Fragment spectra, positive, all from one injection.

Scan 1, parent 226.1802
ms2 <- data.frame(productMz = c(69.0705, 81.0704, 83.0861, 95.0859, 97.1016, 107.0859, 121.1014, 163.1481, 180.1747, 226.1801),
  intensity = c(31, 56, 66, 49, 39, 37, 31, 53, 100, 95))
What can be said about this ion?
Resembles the [M+H-H2O]+ spectrum of FA 13:1;O2 (m/z 227.1642); the precursor differs by +HN -O. (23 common, 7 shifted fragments) That gives C13H24NO2+. Probably O replaced by NH (such as acid to amide); the site is not known. The formula is firmer than the structure. RT = 0.3 min.
Fragment ions: 226.1801 = C13H24NO2+ precursor; 180.1747 = C12H22N+; 163.1481 = C12H19+; 121.1014 = C9H13+; 107.0859 = C8H11+; 97.1016 = C7H13+; 95.0859 = C7H11+; 83.0861 = C6H11+; 81.0704 = C6H9+; 69.0705 = C5H9+

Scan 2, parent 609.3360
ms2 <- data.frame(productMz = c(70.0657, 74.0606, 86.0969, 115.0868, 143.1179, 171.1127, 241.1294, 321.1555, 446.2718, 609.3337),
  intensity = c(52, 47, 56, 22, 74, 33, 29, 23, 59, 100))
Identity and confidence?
C27H45N8O8+; most likely C27H44N8O8 as [M+H]+. No structure assigned. Class: Polypeptides. RT = 0.3 min.
Fragment ions: 609.3337 = C27H45N8O8+ precursor; 446.2718 = C18H36N7O6+; 171.1127 = C8H15N2O2+; 143.1179 = C7H15N2O+; 115.0868 = C5H11N2O+; 86.0969 = C5H12N+; 74.0606 = C3H8NO+; 70.0657 = C4H8N+
Possible structures for C27H44N8O8 [M+H]+ (probability): CC(C)CC(NC(=O)CN)C(=O)NC(C(=O)NC(CCCNC(=N)N)C(=O)NC(Cc1ccc(O)cc1)C(=O)O)C(C)O (in silico): 0.17; other: 0.83

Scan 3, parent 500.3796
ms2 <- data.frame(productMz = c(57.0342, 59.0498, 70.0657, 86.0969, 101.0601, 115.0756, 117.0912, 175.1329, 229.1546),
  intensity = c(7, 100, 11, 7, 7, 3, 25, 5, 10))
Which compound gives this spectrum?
[M+NH4]+ of C24H50O9: PPG (8), CC(O)COC(C)COC(C)COC(C)COC(C)COC(C)COC(C)COC(C)CO, or an isomer much like it. Class: Organooxygen compounds. RT = 0.3 min.
Fragment ions: 175.1329 = C9H19O3+; 117.0912 = C6H13O2+; 101.0601 = C5H9O2+; 59.0498 = C3H7O+; 57.0342 = C3H5O+
Possible structures for C24H50O9 [M+NH4]+ (probability): PPG (8), CC(O)COC(C)COC(C)COC(C)COC(C)COC(C)COC(C)COC(C)CO: 0.35; CC(O)COC(C)COC(C)COC(C)COCC(C)OCC(C)OCC(C)OCC(C)O: 0.06; other: 0.59

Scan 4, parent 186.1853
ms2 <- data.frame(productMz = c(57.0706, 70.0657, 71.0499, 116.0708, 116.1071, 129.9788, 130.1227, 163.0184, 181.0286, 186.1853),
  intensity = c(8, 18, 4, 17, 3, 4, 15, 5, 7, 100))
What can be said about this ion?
C11H24NO+; most likely C11H23NO as [M+H]+. No structure assigned. RT = 0.4 min.
Fragment ions: 186.1853 = C11H24NO+ precursor; 130.1227 = C7H16NO+; 116.1071 = C6H14NO+; 71.0499 = C4H7O+; 70.0657 = C4H8N+; 57.0706 = C4H9+

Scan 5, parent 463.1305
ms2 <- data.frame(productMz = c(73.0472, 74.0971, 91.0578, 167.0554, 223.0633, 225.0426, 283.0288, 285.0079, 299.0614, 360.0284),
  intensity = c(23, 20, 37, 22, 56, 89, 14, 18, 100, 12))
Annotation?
The ion is C23H22F3N2O3S+. RT = 0.7 min.
Fragment ions: 299.0614 = C16H13NO3S+•; 285.0079 = C12H6F3NO2S+•; 283.0288 = C13H8F3NOS+•; 91.0578 = C4H11S+; 74.0971 = C4H12N+

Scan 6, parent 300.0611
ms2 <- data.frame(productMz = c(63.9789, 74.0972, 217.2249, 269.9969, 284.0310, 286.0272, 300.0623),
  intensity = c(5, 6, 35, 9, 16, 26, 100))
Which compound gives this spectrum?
Not annotated. RT = 0.8 min

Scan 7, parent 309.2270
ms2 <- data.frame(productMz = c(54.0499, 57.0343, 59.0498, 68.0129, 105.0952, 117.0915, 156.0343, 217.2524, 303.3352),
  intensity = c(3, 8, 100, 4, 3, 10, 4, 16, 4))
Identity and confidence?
C15H33O6+; most likely C15H32O6 as [M+H]+. No structure assigned. Class: Organooxygen compounds. RT = 0.9 min.
Fragment ions: 117.0915 = C6H13O2+; 59.0498 = C3H7O+; 57.0343 = C3H5O+
Possible structures for C15H32O6 [M+H]+ (probability): PPG (5), CC(O)COC(C)COC(C)COC(C)COC(C)CO: 0.28; CC(O)COCC(C)OC(C)COCC(C)OC(C)CO: 0.08; CC(O)COC(C)COCC(C)OCC(C)OCC(C)O: 0.04; OCCCOCCCOCCCOCCCOCCCO: 0.03; other: 0.57

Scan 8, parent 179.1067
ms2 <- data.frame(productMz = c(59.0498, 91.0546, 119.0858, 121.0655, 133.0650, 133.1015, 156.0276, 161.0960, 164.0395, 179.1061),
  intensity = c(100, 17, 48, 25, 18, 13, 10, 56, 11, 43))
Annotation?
The ion is C11H15O2+. RT = 1.1 min.
Fragment ions: 179.1061 = C11H15O2+ precursor; 161.0960 = C11H13O+; 133.1015 = C10H13+; 133.0650 = C9H9O+; 121.0655 = C8H9O+; 119.0858 = C9H11+; 91.0546 = C7H7+; 59.0498 = C3H7O+

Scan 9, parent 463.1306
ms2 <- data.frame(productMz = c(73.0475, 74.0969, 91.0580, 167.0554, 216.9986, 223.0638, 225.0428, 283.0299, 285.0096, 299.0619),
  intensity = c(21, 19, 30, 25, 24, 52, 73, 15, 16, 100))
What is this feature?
The ion is C23H22F3N2O3S+. RT = 1.2 min.
Fragment ions: 299.0619 = C16H13NO3S+•; 283.0299 = C15H9NO3S+•; 91.0580 = C4H11S+; 74.0969 = C4H12N+

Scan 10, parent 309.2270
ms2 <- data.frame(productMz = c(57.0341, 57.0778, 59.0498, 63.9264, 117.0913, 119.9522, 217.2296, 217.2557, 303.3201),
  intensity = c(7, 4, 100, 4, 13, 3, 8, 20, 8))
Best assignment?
C15H33O6+; most likely C15H32O6 as [M+H]+. No structure assigned. Class: Organooxygen compounds. RT = 1.6 min.
Fragment ions: 117.0913 = C6H13O2+; 59.0498 = C3H7O+; 57.0341 = C3H5O+
Possible structures for C15H32O6 [M+H]+ (probability): PPG (5), CC(O)COC(C)COC(C)COC(C)COC(C)CO: 0.28; CC(O)COCC(C)OC(C)COCC(C)OC(C)CO: 0.08; CC(O)COC(C)COCC(C)OCC(C)OCC(C)O: 0.04; OCCCOCCCOCCCOCCCOCCCO: 0.03; other: 0.57

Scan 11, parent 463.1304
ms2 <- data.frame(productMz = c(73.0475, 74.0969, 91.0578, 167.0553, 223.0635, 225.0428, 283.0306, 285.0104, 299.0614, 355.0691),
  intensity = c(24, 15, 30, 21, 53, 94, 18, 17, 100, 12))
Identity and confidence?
Level 2: C23H25F3N2O5S | [M+H-2H2O]+ | c1ccc2c(c1S(=O)(=O)N1C(C)CN(c3ccc(OC(F)(F)F)cc3)CC1C)CC(C(=O)O)C2. RT = 2.2 min.
Fragment ions: 355.0691 = C19H10F3N2O2+; 299.0614 = C16H13NO3S+•; 283.0306 = C15H9NO3S+•; 91.0578 = C4H11S+

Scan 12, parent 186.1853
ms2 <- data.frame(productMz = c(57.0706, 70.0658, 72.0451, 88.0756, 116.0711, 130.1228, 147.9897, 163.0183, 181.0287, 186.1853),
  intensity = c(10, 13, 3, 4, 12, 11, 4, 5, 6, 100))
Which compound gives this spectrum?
C11H24NO+; most likely C11H23NO as [M+H]+. No structure assigned. RT = 2.9 min.
Fragment ions: 186.1853 = C11H24NO+ precursor; 130.1228 = C7H16NO+; 88.0756 = C4H10NO+; 72.0451 = C3H6NO+; 70.0658 = C4H8N+; 57.0706 = C4H9+

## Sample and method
Acquired on: Q Exactive HF
Study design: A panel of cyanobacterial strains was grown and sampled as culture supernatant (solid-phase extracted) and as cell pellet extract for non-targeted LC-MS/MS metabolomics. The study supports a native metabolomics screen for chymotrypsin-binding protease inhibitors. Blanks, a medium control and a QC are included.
Sample: method: C18 reverse phase, positive ESI, Q Exactive HF; run type: blank
Data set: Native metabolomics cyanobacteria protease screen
